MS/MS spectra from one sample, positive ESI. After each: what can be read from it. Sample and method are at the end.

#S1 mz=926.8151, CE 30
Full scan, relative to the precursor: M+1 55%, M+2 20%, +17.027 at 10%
1. 67.055:44 C5H7+
2. 69.071:41 C5H9+
3. 71.086:13 C5H11+
4. 79.055:24 C6H7+
5. 81.071:85 C6H9+
6. 83.086:52 C6H11+
7. 85.102:16 C6H13+
8. 93.070:35 C7H9+
9. 95.086:100 C7H11+
10. 97.102:37 C7H13+
11. 107.086:26 C8H11+
12. 109.102:45 C8H13+
13. 111.117:16 C8H15+
14. 119.086:14 C9H11+
15. 121.101:50 C9H13+
16. 123.117:21 C9H15+
17. 135.117:37 C10H15+
18. 137.132:13 C10H17+
19. 149.132:25 C11H17+
20. 184.074:18
21. 265.252:21
22. 289.251:18
23. 339.289:20
24. 603.534:44
25. 604.537:15
26. 627.534:57
27. 628.540:31
28. 629.548:17
Best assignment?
[M+NH4]+ of TG 56:5, C59H104O6 (rule-based lipid annotation). Sum composition; the individual chains are not resolved. RT = 11.8 min

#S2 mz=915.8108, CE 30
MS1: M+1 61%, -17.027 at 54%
1. 67.055:19 C5H7+
2. 69.071:19 C5H9+
3. 81.071:43 C6H9+
4. 83.086:15 C6H11+
5. 86.916:15
6. 88.076:38 C4H10NO+
7. 88.113:100 C5H14N+
8. 92.078:61
9. 95.086:51 C7H11+
10. 102.129:20 C6H16N+
11. 109.102:25 C8H13+
12. 121.101:20 C9H13+
13. 126.997:16
14. 153.967:17
15. 184.073:23 C9H12O4+•
16. 309.361:17
17. 340.092:16
18. 410.759:16
19. 431.189:17
20. 444.685:19
21. 457.662:19
22. 517.375:23
23. 606.384:20
24. 742.882:16
What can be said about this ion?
Ion formula C57H107N2O6+; adduct and structure open. Another ion of the same compound would help confirm this. RT = 11.8 min

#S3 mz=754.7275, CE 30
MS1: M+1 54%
1. 57.034:32 C3H5O+
2. 57.071:100 C4H9+
3. 71.086:75 C5H11+
4. 81.070:8 C6H9+
5. 83.086:9 C6H11+
6. 85.102:63 C6H13+
7. 92.076:9
8. 95.086:15 C7H11+
9. 99.117:20 C7H15+
10. 109.101:9 C8H13+
11. 111.876:9
12. 256.217:10
13. 481.461:20
14. 495.442:13
15. 502.381:12
16. 509.493:15
17. 639.417:10
What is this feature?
C47H96NO5+; most likely C47H92O5 as [M+NH4]+. No structure assigned. Class: Glycerolipids. RT = 11.8 min

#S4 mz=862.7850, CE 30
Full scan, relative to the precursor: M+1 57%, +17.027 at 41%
1. 67.055:41 C5H7+
2. 69.071:50 C5H9+
3. 71.086:47 C5H11+
4. 81.071:67 C6H9+
5. 83.086:65 C6H11+
6. 85.102:33 C6H13+
7. 95.086:100 C7H11+
8. 97.102:52 C7H13+
9. 102.128:19
10. 107.086:15 C8H11+
11. 109.102:59 C8H13+
12. 111.117:16 C8H15+
13. 121.102:40 C9H13+
14. 123.117:30 C9H15+
15. 135.117:39 C10H15+
16. 137.133:20 C10H17+
17. 149.132:16 C11H17+
18. 265.253:20
19. 563.504:91 C36H67O4+
20. 564.506:46
21. 565.519:23
22. 575.505:16 C37H67O4+
23. 577.520:59 C37H69O4+
24. 578.521:24
25. 589.520:44 C38H69O4+
26. 590.523:22
27. 591.532:29
28. 603.536:16 C39H71O4+
What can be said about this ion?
Ion formula C54H104NO6+; adduct and structure open. RT = 11.8 min

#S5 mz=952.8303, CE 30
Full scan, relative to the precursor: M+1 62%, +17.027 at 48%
1. 69.071:26 C5H9+
2. 81.071:88 C6H9+
3. 83.086:47 C6H11+
4. 91.055:20 C7H7+
5. 92.074:37
6. 92.079:51
7. 93.071:24 C7H9+
8. 95.086:100 C7H11+
9. 97.102:39 C7H13+
10. 109.102:53 C8H13+
11. 111.044:31 C6H7O2+
12. 121.102:41 C9H13+
13. 123.116:25
14. 133.101:22 C10H13+
15. 336.780:21
What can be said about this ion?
C61H110NO6+; most likely C61H106O6 as [M+NH4]+. No structure assigned. Class: Glycerolipids. RT = 11.9 min

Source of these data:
Organism or sample type: Homo sapiens
Mass spectrometer: Thermo Q Exactive Orbitrap
Run details: strain: THP1; genotype: IFITM3 overexpression; material: cultured cells; group: THP1 Oe-IFITM3; chromatography: Reversed phase; ACQUITY UPLC HSS T3 (150 x 2.1mm,1.8um)
Data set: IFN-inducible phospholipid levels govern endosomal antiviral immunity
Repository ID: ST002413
